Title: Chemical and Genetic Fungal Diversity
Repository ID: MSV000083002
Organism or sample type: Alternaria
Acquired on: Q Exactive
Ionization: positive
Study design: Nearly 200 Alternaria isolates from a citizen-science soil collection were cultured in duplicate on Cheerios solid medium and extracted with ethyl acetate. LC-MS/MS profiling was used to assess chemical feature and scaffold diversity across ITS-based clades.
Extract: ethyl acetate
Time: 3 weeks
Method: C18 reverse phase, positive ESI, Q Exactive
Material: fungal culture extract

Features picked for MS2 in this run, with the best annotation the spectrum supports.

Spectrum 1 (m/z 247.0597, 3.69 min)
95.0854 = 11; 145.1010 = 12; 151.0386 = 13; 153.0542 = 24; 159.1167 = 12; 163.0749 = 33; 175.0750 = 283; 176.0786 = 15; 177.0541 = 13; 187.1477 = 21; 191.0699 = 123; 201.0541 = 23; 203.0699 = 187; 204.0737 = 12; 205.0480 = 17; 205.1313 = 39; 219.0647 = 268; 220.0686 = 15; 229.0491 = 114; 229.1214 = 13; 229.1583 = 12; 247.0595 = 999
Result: Composition C13H11O5+; not identified further. Confidence 1.00.
Annotated peaks: 151.0386 C8H7O3+ loss of C5H4O2; 163.0749 C10H11O2+ loss of C3O3; 175.0750 C11H11O2+ loss of C2O3; 177.0541 C10H9O3+ loss of C3H2O2; 191.0699 C11H11O3+ loss of C2O2; 201.0541 C12H9O3+ loss of CH2O2; 203.0699 C12H11O3+ loss of CO2; 219.0647 C12H11O4+ loss of CO; 229.0491 C13H9O4+ loss of H2O; 247.0595 precursor

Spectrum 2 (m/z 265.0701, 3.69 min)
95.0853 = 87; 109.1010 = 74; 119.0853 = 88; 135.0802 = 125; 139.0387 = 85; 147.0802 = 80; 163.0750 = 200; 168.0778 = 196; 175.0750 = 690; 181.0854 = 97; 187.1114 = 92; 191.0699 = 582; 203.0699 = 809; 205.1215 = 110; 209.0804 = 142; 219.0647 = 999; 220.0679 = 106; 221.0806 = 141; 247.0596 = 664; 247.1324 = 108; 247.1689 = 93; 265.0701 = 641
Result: Ion C13H13O6+, likely [M+H]+ of C13H12O6; structure open. Confidence 0.91.
Annotated peaks: 119.0853 C9H11+; 135.0802 C9H11O+; 139.0387 C7H7O3+; 147.0802 C10H11O+; 163.0750 C10H11O2+; 175.0750 C11H11O2+ loss of C2H2O4; 181.0854 C10H13O3+ loss of C3O3; 191.0699 C11H11O3+ loss of C2H2O3; 203.0699 C12H11O3+ loss of CH2O3; 209.0804 C11H13O4+ loss of C2O2; 219.0647 C12H11O4+ loss of CH2O2; 221.0806 C12H13O4+ loss of CO2; 247.0596 C13H11O5+ loss of H2O; 265.0701 precursor
Chance of each structure for C13H12O6 [M+H]+: COc1cc(O)c2c(c1)C1OC(=O)CC1(C)OC2=O, p=0.26; none of these, p=0.74

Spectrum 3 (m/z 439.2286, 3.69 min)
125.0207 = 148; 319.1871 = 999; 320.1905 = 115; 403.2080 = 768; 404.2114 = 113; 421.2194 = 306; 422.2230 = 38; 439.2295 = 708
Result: Ion C21H36NaO8+, likely [M+Na]+ of C21H36O8; structure open. Confidence 0.95.
Annotated peaks: 125.0207 C4H6NaO3+; 319.1871 C17H28NaO4+; 421.2194 C21H34NaO7+ loss of H2O; 439.2295 precursor
Chance of each structure for C21H36O8 [M+Na]+: CC1CC2(CO2)C(O)C(C)C(O)C(C)C(=O)OC(C(C)O)C(C)C(O)C(C)C1=O, p=0.12; CCC1OC(=O)C(C)C(O)C(C)C(=O)C(C)(O)CC(C)C(=O)C(C)C(O)C1(C)O (in silico), p=0.04; none of these, p=0.84

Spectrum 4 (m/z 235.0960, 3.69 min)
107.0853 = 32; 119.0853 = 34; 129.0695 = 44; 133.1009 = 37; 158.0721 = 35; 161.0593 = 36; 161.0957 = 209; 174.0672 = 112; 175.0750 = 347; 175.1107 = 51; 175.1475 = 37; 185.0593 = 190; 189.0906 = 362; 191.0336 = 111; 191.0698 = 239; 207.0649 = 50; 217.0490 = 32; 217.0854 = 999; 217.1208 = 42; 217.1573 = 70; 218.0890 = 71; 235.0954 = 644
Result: Ion C13H15O4+, likely [M+H]+ of C13H14O4; structure open. Confidence 0.83.
Annotated peaks: 129.0695 C10H9+; 161.0957 C11H13O+ loss of C2H2O3; 174.0672 C11H10O2+•; 175.0750 C11H11O2+ loss of C2H4O2; 185.0593 C12H9O2+ loss of CH6O2; 189.0906 C12H13O2+ loss of CH2O2; 191.0336 C10H7O4+ loss of C3H8; 191.0698 C11H11O3+ loss of C2H4O; 207.0649 C11H11O4+ loss of C2H4; 217.0854 C13H13O3+ loss of H2O; 235.0954 precursor

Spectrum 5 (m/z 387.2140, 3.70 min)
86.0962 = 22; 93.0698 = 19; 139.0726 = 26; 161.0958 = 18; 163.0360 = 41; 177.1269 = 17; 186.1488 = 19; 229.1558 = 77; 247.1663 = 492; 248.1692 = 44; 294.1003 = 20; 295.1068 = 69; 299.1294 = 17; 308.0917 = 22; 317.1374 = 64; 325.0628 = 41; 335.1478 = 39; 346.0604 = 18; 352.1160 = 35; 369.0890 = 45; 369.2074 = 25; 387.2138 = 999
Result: Ion C21H32NaO5+, likely [M+Na]+ of C21H32O5; structure open. Confidence 0.92.
Annotated peaks: 139.0726 C6H12NaO2+; 163.0360 C7H8NaO3+; 229.1558 C14H22NaO+; 247.1663 C14H24NaO2+; 387.2138 precursor

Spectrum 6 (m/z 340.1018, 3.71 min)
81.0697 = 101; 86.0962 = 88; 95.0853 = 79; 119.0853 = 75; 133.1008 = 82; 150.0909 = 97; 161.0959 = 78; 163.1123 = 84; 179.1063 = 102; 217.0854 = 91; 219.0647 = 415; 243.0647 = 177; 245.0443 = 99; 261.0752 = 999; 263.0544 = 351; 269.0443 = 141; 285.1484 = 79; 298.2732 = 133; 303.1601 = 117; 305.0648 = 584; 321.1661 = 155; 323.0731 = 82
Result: Ion C15H18NO8+, likely [M+NH4]+ of C15H14O8; structure open. Confidence 0.97.
Annotated peaks: 81.0697 C6H9+; 95.0853 C7H11+; 119.0853 C9H11+; 133.1008 C10H13+; 150.0909 C9H12NO+; 161.0959 C11H13O+; 163.1123 C11H15O+; 179.1063 C11H15O2+; 217.0854 C13H13O3+; 219.0647 C12H11O4+; 243.0647 C14H11O4+ loss of CH7NO4; 245.0443 C13H9O5+ loss of C2H9NO3; 261.0752 C14H13O5+ loss of CH5NO3; 263.0544 C13H11O6+ loss of C2H7NO2; 269.0443 C15H9O5+ loss of H9NO3; 305.0648 C15H13O7+ loss of H2O + NH3
Chance of each structure for C15H14O8 [M+NH4]+: COc1cc(O)c(C(=O)O)c(C2=CC(=O)OC2(C)CC(=O)O)c1, p=0.08; COc1cc(O)c2c(c1)C1(CC(=O)O)OC(=O)CC1(C)OC2=O, p=0.05; none of these, p=0.87

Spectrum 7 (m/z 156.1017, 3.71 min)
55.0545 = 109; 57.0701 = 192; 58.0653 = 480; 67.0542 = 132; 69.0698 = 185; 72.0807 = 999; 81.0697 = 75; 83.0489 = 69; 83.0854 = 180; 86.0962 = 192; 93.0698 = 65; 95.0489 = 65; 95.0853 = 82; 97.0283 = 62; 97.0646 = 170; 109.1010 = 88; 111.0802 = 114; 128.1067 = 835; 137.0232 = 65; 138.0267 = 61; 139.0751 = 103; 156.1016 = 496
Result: Composition C8H14NO2+; not identified further. Confidence 1.00.
Annotated peaks: 55.0545 C4H7+; 57.0701 C4H9+ loss of C4H5NO2; 58.0653 C3H8N+ loss of C5H6O2; 67.0542 C5H7+ loss of C3H7NO2; 69.0698 C5H9+ loss of C3H5NO2; 72.0807 C4H10N+ loss of C4H4O2; 81.0697 C6H9+ loss of C2H5NO2; 83.0489 C5H7O+ loss of C3H7NO; 83.0854 C6H11+ loss of C2H3NO2; 86.0962 C5H12N+ loss of C3H2O2; 93.0698 C7H9+ loss of CH5NO2; 95.0489 C6H7O+ loss of C2H7NO; 95.0853 C7H11+ loss of CH3NO2; 97.0283 C5H5O2+ loss of C3H9N; 97.0646 C6H9O+ loss of C2H5NO; 111.0802 C7H11O+ loss of CH3NO; 128.1067 C7H14NO+ loss of CO; 139.0751 C8H11O2+ loss of NH3; 156.1016 precursor

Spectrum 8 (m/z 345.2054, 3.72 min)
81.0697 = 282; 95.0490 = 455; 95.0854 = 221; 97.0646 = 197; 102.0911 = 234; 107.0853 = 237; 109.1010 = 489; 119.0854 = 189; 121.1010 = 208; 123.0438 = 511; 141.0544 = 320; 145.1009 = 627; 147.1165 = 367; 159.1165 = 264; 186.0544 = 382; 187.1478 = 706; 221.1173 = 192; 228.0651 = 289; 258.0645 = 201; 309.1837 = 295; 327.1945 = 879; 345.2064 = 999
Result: Composition C21H29O4+; not identified further. Confidence 1.00.
Annotated peaks: 81.0697 C6H9+; 95.0490 C6H7O+; 95.0854 C7H11+; 97.0646 C6H9O+; 107.0853 C8H11+; 109.1010 C8H13+; 119.0854 C9H11+; 123.0438 C7H7O2+; 141.0544 C7H9O3+; 145.1009 C11H13+; 147.1165 C11H15+; 159.1165 C12H15+; 187.1478 C14H19+; 221.1173 C13H17O3+; 309.1837 C21H25O2+ loss of 2 H2O; 327.1945 C21H27O3+ loss of H2O; 345.2064 precursor

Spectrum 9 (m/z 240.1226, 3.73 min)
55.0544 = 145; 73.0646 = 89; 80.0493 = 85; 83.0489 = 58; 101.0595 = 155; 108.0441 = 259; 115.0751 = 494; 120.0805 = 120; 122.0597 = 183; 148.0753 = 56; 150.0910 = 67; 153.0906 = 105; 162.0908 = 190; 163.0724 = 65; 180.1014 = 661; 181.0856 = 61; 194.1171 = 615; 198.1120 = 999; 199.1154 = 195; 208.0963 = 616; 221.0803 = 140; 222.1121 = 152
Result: Ion C12H18NO4+, likely [M+H]+ of C12H17NO4; structure open. Confidence 0.97.
Annotated peaks: 55.0544 C4H7+; 73.0646 C4H9O+; 80.0493 C5H6N+; 83.0489 C5H7O+; 101.0595 C5H9O2+; 108.0441 C6H6NO+; 115.0751 C6H11O2+; 120.0805 C8H10N+; 122.0597 C7H8NO+; 148.0753 C9H10NO+ loss of C3H8O3; 150.0910 C9H12NO+ loss of C3H6O3; 153.0906 C9H13O2+ loss of C3H5NO2; 162.0908 C10H12NO+ loss of C2H6O3; 180.1014 C10H14NO2+ loss of C2H4O2; 181.0856 C10H13O3+ loss of C2H5NO; 194.1171 C11H16NO2+ loss of CH2O2; 198.1120 C10H16NO3+ loss of C2H2O; 208.0963 C11H14NO3+ loss of CH4O; 222.1121 C12H16NO3+ loss of H2O

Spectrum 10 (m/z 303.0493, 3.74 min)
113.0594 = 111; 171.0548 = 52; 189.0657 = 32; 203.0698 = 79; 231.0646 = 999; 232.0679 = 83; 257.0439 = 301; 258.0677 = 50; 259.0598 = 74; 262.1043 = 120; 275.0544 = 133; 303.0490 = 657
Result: Composition C15H11O7+; not identified further. Confidence 1.00.
Annotated peaks: 203.0698 C12H11O3+ loss of C3O4; 231.0646 C13H11O4+ loss of C2O3; 257.0439 C14H9O5+ loss of CH2O2; 259.0598 C14H11O5+ loss of CO2; 275.0544 C14H11O6+ loss of CO; 303.0490 precursor

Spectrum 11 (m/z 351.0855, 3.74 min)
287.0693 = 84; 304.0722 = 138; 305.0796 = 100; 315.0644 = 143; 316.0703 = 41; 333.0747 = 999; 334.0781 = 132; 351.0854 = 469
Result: Composition C20H15O6+; not identified further. Confidence 1.00.
Annotated peaks: 287.0693 C19H11O3+ loss of CH2O2 + H2O; 304.0722 C19H12O4+•; 305.0796 C19H13O4+ loss of CH2O2; 315.0644 C20H11O4+ loss of 2 H2O; 333.0747 C20H13O5+ loss of H2O; 351.0854 precursor

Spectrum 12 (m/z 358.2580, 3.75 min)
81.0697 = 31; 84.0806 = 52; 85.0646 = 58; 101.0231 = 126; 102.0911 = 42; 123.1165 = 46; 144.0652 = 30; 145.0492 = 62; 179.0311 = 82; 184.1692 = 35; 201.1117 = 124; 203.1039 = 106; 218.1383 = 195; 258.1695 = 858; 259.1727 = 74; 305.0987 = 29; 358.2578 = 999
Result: Ion C19H36NO5+, likely [M+H]+ of C19H35NO5; structure open. Confidence 0.98.
Annotated peaks: 84.0806 C5H10N+; 85.0646 C5H9O+; 101.0231 C4H5O3+; 102.0911 C5H12NO+; 123.1165 C9H15+; 145.0492 C6H9O4+; 184.1692 C11H22NO+; 201.1117 C10H17O4+; 218.1383 C10H20NO4+; 258.1695 C13H24NO4+; 358.2578 precursor
Chance of each structure for C19H35NO5 [M+H]+: CCCCOC(=O)CCC(=O)OCCN1C(C)(C)CC(O)CC1(C)C (in silico), p=0.20; CC(C)COC(=O)CCC(=O)OCCN1C(C)(C)CC(O)CC1(C)C (in silico), p=0.03; none of these, p=0.77

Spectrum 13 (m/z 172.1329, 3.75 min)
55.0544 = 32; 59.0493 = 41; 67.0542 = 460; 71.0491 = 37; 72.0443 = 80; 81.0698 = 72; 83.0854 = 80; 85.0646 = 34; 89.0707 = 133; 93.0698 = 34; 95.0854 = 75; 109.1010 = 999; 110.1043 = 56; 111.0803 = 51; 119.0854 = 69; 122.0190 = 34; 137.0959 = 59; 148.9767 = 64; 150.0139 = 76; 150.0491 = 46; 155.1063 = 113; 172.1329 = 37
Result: Composition C9H18NO2+; not identified further. Confidence 1.00.
Annotated peaks: 59.0493 C3H7O+; 67.0542 C5H7+; 81.0698 C6H9+ loss of C3H9NO2; 83.0854 C6H11+ loss of C3H7NO2; 95.0854 C7H11+ loss of C2H7NO2; 109.1010 C8H13+ loss of CH5NO2; 111.0803 C7H11O+ loss of C2H7NO; 119.0854 C9H11+ loss of 2 H2O + NH3; 137.0959 C9H13O+ loss of H2O + NH3; 155.1063 C9H15O2+ loss of NH3; 172.1329 precursor

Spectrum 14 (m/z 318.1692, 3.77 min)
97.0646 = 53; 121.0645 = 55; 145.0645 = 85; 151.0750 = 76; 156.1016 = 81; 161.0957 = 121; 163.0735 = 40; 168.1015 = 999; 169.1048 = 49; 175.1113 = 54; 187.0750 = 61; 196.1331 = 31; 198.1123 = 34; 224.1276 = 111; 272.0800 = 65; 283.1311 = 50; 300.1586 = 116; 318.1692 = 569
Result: Composition C18H24NO4+; not identified further. Confidence 1.00.
Annotated peaks: 97.0646 C6H9O+; 121.0645 C8H9O+; 145.0645 C10H9O+; 151.0750 C9H11O2+; 156.1016 C8H14NO2+; 161.0957 C11H13O+; 168.1015 C9H14NO2+; 175.1113 C12H15O+; 187.0750 C12H11O2+; 224.1276 C12H18NO3+ loss of C6H6O; 300.1586 C18H22NO3+ loss of H2O; 318.1692 precursor

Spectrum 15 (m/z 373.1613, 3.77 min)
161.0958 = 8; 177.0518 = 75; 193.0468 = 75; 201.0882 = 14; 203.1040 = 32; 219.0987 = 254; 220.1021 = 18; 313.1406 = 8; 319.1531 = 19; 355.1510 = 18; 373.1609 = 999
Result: Ion C19H26NaO6+, likely [M+Na]+ of C19H26O6; structure open. Confidence 0.95.
Annotated peaks: 177.0518 C8H10NaO3+; 193.0468 C8H10NaO4+; 201.0882 C11H14NaO2+; 203.1040 C11H16NaO2+; 219.0987 C11H16NaO3+; 319.1531 C18H23O5+ loss of CH3NaO; 355.1510 C19H24NaO5+ loss of H2O; 373.1609 precursor

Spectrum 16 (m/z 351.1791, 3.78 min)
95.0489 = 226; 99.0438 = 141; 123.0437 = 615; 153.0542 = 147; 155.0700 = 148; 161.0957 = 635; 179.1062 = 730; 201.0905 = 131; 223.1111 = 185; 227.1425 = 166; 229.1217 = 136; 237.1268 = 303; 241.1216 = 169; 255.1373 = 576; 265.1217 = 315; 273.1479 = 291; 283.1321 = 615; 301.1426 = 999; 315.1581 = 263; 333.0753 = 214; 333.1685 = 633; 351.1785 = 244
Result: Ion C19H27O6+, likely [M+H]+ of C19H26O6; structure open. Confidence 0.82.
Annotated peaks: 95.0489 C6H7O+; 99.0438 C5H7O2+; 123.0437 C7H7O2+; 153.0542 C8H9O3+; 155.0700 C8H11O3+; 161.0957 C11H13O+; 179.1062 C11H15O2+; 201.0905 C13H13O2+; 223.1111 C16H15O+; 227.1425 C16H19O+; 229.1217 C15H17O2+; 237.1268 C17H17O+; 241.1216 C16H17O2+; 255.1373 C17H19O2+ loss of C2H8O4; 265.1217 C18H17O2+ loss of CH10O4; 273.1479 C17H21O3+ loss of C2H6O3; 283.1321 C18H19O3+ loss of CH8O3; 301.1426 C18H21O4+ loss of CH6O2; 315.1581 C19H23O4+ loss of 2 H2O; 333.1685 C19H25O5+ loss of H2O; 351.1785 precursor
Chance of each structure for C19H26O6 [M+H]+: COC(=O)C(C)=CCCC(C)=CCC1(CC(=O)O)CC(=O)CCC1=O, p=0.07; C=C(CCC(=O)O)C1CCC2(C)OC3=C(CC12)C(=O)C(OC)CC3O (in silico), p=0.03; none of these, p=0.90

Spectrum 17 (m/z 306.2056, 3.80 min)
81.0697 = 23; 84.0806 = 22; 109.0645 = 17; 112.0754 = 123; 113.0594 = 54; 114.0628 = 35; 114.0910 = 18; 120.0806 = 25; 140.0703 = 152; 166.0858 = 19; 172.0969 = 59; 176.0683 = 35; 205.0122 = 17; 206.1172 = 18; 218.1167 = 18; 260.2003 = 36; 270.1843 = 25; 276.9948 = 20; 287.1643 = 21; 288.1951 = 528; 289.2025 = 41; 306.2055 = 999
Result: Composition C18H28NO3+; not identified further. Confidence 1.00.
Annotated peaks: 81.0697 C6H9+; 84.0806 C5H10N+; 112.0754 C6H10NO+; 113.0594 C6H9O2+; 120.0806 C8H10N+; 140.0703 C7H10NO2+; 172.0969 C8H14NO3+; 260.2003 C17H26NO+ loss of CH2O2; 270.1843 C18H24NO+ loss of 2 H2O; 288.1951 C18H26NO2+ loss of H2O; 306.2055 precursor

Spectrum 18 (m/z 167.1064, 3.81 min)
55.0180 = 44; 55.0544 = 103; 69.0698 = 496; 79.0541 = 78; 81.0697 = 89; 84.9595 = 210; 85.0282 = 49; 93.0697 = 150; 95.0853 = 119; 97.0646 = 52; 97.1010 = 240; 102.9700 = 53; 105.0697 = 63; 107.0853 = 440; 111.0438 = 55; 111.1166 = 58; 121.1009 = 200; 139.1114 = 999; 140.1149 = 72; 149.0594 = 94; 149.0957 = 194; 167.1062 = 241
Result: Composition C10H15O2+; not identified further. Confidence 1.00.
Annotated peaks: 55.0180 C3H3O+; 55.0544 C4H7+; 69.0698 C5H9+ loss of C5H6O2; 79.0541 C6H7+ loss of C4H8O2; 81.0697 C6H9+ loss of C4H6O2; 85.0282 C4H5O2+ loss of C6H10; 93.0697 C7H9+ loss of C3H6O2; 95.0853 C7H11+ loss of C3H4O2; 97.0646 C6H9O+ loss of C4H6O; 97.1010 C7H13+ loss of C3H2O2; 105.0697 C8H9+ loss of C2H6O2; 107.0853 C8H11+ loss of C2H4O2; 111.0438 C6H7O2+ loss of C4H8; 111.1166 C8H15+ loss of C2O2; 139.1114 C9H15O+ loss of CO; 149.0957 C10H13O+ loss of H2O; 167.1062 precursor

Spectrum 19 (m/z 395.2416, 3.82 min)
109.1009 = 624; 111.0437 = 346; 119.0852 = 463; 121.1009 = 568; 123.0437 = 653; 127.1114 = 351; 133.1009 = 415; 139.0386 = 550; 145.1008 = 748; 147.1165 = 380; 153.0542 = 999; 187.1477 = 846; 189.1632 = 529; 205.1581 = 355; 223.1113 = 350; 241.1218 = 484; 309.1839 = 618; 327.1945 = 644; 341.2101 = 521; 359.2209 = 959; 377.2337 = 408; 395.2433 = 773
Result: Composition C22H35O6+; not identified further. Likely class: Prenol lipids. Confidence 0.99.
Annotated peaks: 109.1009 C8H13+; 111.0437 C6H7O2+; 119.0852 C9H11+; 123.0437 C7H7O2+; 127.1114 C8H15O+; 133.1009 C10H13+; 139.0386 C7H7O3+; 145.1008 C11H13+; 147.1165 C11H15+; 153.0542 C8H9O3+; 187.1477 C14H19+; 189.1632 C14H21+; 205.1581 C14H21O+; 309.1839 C21H25O2+ loss of CH10O4; 327.1945 C21H27O3+ loss of CH8O3; 341.2101 C22H29O3+ loss of 3 H2O; 359.2209 C22H31O4+ loss of 2 H2O; 395.2433 precursor

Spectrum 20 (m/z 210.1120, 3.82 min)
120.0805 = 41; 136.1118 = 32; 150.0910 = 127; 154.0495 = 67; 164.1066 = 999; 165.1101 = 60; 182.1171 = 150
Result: Composition C11H16NO3+; not identified further. Confidence 1.00.
Annotated peaks: 120.0805 C8H10N+ loss of C3H6O3; 150.0910 C9H12NO+ loss of C2H4O2; 154.0495 C7H8NO3+ loss of C4H8; 164.1066 C10H14NO+ loss of CH2O2; 182.1171 C10H16NO2+ loss of CO
